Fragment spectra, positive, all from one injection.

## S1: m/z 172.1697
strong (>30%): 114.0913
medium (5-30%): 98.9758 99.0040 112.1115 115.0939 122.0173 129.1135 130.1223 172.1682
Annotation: Ion C10H22NO+, likely [M+H]+ of C10H21NO; structure open. Estimated probability 0.97. Retention time: 4.9 min.
Structure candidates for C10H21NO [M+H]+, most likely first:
WS-23, CNC(=O)C(C)(C(C)C)C(C)C 0.44
not listed 0.56
Annotated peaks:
172.1682 C10H22NO+ (precursor)
130.1223 C7H16NO+ (loss of C3H6)
114.0913 C6H12NO+ (loss of C4H10)
112.1115 C7H14N+ (loss of C3H8O)

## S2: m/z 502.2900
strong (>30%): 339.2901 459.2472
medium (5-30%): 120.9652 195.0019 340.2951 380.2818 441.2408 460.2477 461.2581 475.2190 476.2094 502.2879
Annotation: Lipid LPE 18:1 (C23H46NO7P, [M+Na]+), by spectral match. The chain is known only by its carbons and double bonds. (lysophosphatidylethanolamine). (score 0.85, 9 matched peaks). Retention time: 7.2 min.
Annotated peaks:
502.2879 C23H46NNaO7P+ (precursor)
459.2472 C21H41NaO7P+ (loss of C2H5N)
339.2901 C21H39O3+
195.0019 C3H9NaO6P+

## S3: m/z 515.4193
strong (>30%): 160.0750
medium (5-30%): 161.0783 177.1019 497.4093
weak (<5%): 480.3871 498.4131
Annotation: Ion C32H55N2O3+, likely [M+H]+ of C32H54N2O3; structure open. Likely class: Indoles and derivatives. Estimated probability 0.99. Retention time: 8.4 min.
Annotated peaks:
497.4093 C32H53N2O2+ (loss of H2O)
177.1019 C10H13N2O+
160.0750 C10H10NO+

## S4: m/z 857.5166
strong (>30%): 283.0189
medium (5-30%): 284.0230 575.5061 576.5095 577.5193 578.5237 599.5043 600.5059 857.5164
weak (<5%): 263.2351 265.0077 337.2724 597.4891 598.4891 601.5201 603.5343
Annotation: [M+Na]+ of PI 34:2, C43H79O13P. Estimated probability 0.98. Retention time: 8.5 min.
Annotated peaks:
857.5164 C43H79NaO13P+ (precursor)
601.5201 C39H69O4+
599.5043 C39H67O4+
577.5193 C37H69O4+
283.0189 C6H13NaO9P+

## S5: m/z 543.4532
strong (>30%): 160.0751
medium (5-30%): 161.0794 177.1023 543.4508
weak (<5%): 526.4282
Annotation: Ion C34H59N2O3+, likely [M+H]+ of C34H58N2O3; structure open. Likely class: Indoles and derivatives. Estimated probability 0.99. Retention time: 9.0 min.
Annotated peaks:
543.4508 C34H59N2O3+ (precursor)
177.1023 C10H13N2O+
160.0751 C10H10NO+

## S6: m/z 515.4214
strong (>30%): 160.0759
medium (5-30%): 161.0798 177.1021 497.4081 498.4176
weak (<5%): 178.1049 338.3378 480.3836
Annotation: Ion C32H55N2O3+, likely [M+H]+ of C32H54N2O3; structure open. Likely class: Indoles and derivatives. Estimated probability 0.99. Retention time: 9.1 min.
Annotated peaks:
497.4081 C32H53N2O2+ (loss of H2O)
480.3836 C32H50NO2+ (loss of H2O + NH3)
177.1021 C10H13N2O+
160.0759 C10H10NO+

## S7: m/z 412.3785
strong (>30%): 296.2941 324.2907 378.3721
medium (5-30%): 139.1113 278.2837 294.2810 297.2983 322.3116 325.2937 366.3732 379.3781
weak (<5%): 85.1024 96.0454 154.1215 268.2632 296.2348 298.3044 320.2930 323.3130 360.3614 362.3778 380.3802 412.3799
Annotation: Ion C25H50NO3+, likely [M+H]+ of C25H49NO3; structure open. Estimated probability 0.92. Retention time: 9.5 min.
Annotated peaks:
412.3799 C25H50NO3+ (precursor)
366.3732 C24H48NO+ (loss of CH2O2)
324.2907 C20H38NO2+ (loss of C5H12O)
322.3116 C21H40NO+ (loss of C4H10O2)
296.2941 C19H38NO+
278.2837 C19H36N+
139.1113 C9H15O+

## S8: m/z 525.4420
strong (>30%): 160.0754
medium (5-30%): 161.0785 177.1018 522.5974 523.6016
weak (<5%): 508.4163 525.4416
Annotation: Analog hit: FA 22:1 amide of serotonin | [M+H]+ | delta +28.0313 | +C2H4. That gives C34H56N2O2 ([M+H]+). Probably C2H4 more (chain two carbons longer, or two methyls); the site is not known. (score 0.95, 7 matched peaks). Retention time: 10.1 min.
Annotated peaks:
525.4416 C34H57N2O2+ (precursor)
508.4163 C34H54NO2+ (loss of NH3)
177.1018 C10H13N2O+
160.0754 C10H10NO+

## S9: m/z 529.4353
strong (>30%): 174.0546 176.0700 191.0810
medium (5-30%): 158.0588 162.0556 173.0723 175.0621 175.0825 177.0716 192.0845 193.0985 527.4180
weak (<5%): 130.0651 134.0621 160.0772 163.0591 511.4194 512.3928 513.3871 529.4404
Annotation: Ion formula C33H57N2O3+; adduct and structure open. Likely class: Indoles and derivatives. Estimated probability 0.95. Retention time: 10.3 min.
Structure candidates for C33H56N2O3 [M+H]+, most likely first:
n-tricosanoyl-4,5-dihydroxytryptamine, CCCCCCCCCCCCCCCCCCCCCCC(=O)NCCc1c[nH]c2ccc(O)c(O)c12 0.13
not listed 0.87
Annotated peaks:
529.4404 C33H57N2O3+ (precursor)
191.0810 C10H11N2O2+
176.0700 C10H10NO2+
175.0621 C10H9NO2+•
174.0546 C10H8NO2+
162.0556 C9H8NO2+
158.0588 C10H8NO+

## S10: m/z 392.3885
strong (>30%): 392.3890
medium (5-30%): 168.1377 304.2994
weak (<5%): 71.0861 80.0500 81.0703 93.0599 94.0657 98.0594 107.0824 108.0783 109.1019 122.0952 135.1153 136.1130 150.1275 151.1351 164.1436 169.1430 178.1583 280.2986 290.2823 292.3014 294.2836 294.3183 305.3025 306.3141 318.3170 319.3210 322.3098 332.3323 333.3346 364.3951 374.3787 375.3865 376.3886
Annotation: Ion C26H50NO+, likely [M+H]+ of C26H49NO; structure open. Estimated probability 0.90. Retention time: 10.5 min.
Annotated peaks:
392.3890 C26H50NO+ (precursor)
374.3787 C26H48N+ (loss of H2O)
364.3951 C25H50N+ (loss of CO)
332.3323 C23H42N+ (loss of C3H8O)
322.3098 C21H40NO+ (loss of C5H10)
306.3141 C21H40N+ (loss of C5H10O)
304.2994 C21H38N+ (loss of C5H12O)
290.2823 C20H36N+
280.2986 C19H38N+
178.1583 C12H20N+
168.1377 C10H18NO+
164.1436 C11H18N+
150.1275 C10H16N+
109.1019 C8H13+
98.0594 C5H8NO+
94.0657 C6H8N+
81.0703 C6H9+
80.0500 C5H6N+

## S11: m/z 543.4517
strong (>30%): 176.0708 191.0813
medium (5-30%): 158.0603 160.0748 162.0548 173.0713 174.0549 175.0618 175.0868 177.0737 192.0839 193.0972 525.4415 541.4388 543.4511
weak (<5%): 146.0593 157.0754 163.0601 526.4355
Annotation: Ion C34H59N2O3+, likely [M+H]+ of C34H58N2O3; structure open. Likely class: Indoles and derivatives. Estimated probability 0.89. Retention time: 10.6 min.
Structure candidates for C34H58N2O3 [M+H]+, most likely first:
n-lignoceroyl-4,5-dihydroxytryptamine, CCCCCCCCCCCCCCCCCCCCCCCC(=O)NCCc1c[nH]c2ccc(O)c(O)c12 0.27
CCCCCCCCCCCCCCCCCCCCCCCC(=O)NCCc1c[nH]c2cc(O)c(O)cc12 (in silico) 0.06
CCCCCCCCCCCCCCCCCCCCCCCC(=O)NCCc1c[nH]c2c(O)cc(O)cc12 (in silico) 0.04
N-[2-(4,5-dihydroxy-1H-indol-2-yl)ethyl]tetracosanamide, CCCCCCCCCCCCCCCCCCCCCCCC(=O)NCCc1cc2c(O)c(O)ccc2[nH]1 0.04
not listed 0.59
Annotated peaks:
543.4511 C34H59N2O3+ (precursor)
525.4415 C34H57N2O2+ (loss of H2O)
193.0972 C10H13N2O2+
191.0813 C10H11N2O2+
176.0708 C10H10NO2+
175.0868 C10H11N2O+
175.0618 C10H9NO2+•
174.0549 C10H8NO2+
173.0713 C10H9N2O+
162.0548 C9H8NO2+
160.0748 C10H10NO+
158.0603 C10H8NO+
146.0593 C9H8NO+

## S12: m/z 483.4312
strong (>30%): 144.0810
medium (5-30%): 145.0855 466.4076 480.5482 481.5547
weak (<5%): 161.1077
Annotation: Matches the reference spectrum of Tryptamide 482.4. Formula C32H54N2O, ion [M+H]+, structure CCCCCCCCCCCCCCCCCCCCCC(=O)NCCc1c[nH]c2ccccc12. Chain, branch and double-bond positions are not determined. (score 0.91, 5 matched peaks). Retention time: 10.7 min.
Annotated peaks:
161.1077 C10H13N2+
144.0810 C10H10N+

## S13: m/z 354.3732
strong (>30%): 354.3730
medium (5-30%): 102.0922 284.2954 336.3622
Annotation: Ion formula C23H48NO+; adduct and structure open. Estimated probability 0.98. Retention time: 11.0 min.
Structure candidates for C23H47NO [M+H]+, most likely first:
1-octadecylpiperidin-4-ol, CCCCCCCCCCCCCCCCCCN1CCC(O)CC1 0.05
N-(3-methylbutyl)octadecanamide, CCCCCCCCCCCCCCCCCC(=O)NCCC(C)C 0.03
amylamine-C18:0, CCCCCCCCCCCCCCCCCC(=O)NCCCCC 0.03
not listed 0.89
Annotated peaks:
354.3730 C23H48NO+ (precursor)
336.3622 C23H46N+ (loss of H2O)
284.2954 C18H38NO+ (loss of C5H10)

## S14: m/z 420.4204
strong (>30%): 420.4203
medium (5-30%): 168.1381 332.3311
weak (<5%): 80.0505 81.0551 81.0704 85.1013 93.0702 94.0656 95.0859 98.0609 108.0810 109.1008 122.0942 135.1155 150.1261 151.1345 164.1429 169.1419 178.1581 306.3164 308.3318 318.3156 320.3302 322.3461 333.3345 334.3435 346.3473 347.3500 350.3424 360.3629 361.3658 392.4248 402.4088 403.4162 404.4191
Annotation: Level 4: C28H53NO | [M+H]+. Retention time: 11.1 min.
Annotated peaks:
420.4203 C28H54NO+ (precursor)
402.4088 C28H52N+ (loss of H2O)
392.4248 C27H54N+ (loss of CO)
360.3629 C25H46N+ (loss of C3H8O)
350.3424 C23H44NO+ (loss of C5H10)
346.3473 C24H44N+ (loss of C4H10O)
332.3311 C23H42N+ (loss of C5H12O)
322.3461 C22H44N+ (loss of C6H10O)
320.3302 C22H42N+
318.3156 C22H40N+
308.3318 C21H42N+
306.3164 C21H40N+
178.1581 C12H20N+
168.1381 C10H18NO+
164.1429 C11H18N+
109.1008 C8H13+
108.0810 C7H10N+
94.0656 C6H8N+
85.1013 C6H13+

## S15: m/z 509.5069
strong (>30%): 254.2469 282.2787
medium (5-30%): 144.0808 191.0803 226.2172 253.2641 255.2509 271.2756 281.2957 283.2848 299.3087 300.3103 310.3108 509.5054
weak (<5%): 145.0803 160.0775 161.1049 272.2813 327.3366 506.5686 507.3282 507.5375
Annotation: Ion C32H65N2O2+, likely [M+H]+ of C32H64N2O2; structure open. Likely class: Fatty Acyls. Estimated probability 0.94. Retention time: 11.2 min.
Structure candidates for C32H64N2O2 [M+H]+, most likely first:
N-[2-(tetradecanoylamino)ethyl]hexadecanamide, CCCCCCCCCCCCCCCC(=O)NCCNC(=O)CCCCCCCCCCCCC 0.50
not listed 0.50
Annotated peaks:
509.5054 C32H65N2O2+ (precursor)
310.3108 C20H40NO+
282.2787 C18H36NO+
281.2957 C18H37N2+
254.2469 C16H32NO+
253.2641 C16H33N2+
226.2172 C14H28NO+

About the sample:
Source given for the study: food metagenome
Instrument: maXis
Sample metadata: method: C18 reverse phase UHPLC, ESI positive, Bruker maXis impact HD; setting: solid material, frozen; food category: food_source_plant; material: Brazil_nuts; extract: ethanol-water (19:1)
Study: GFOP - Food - Beverage - Data set 1
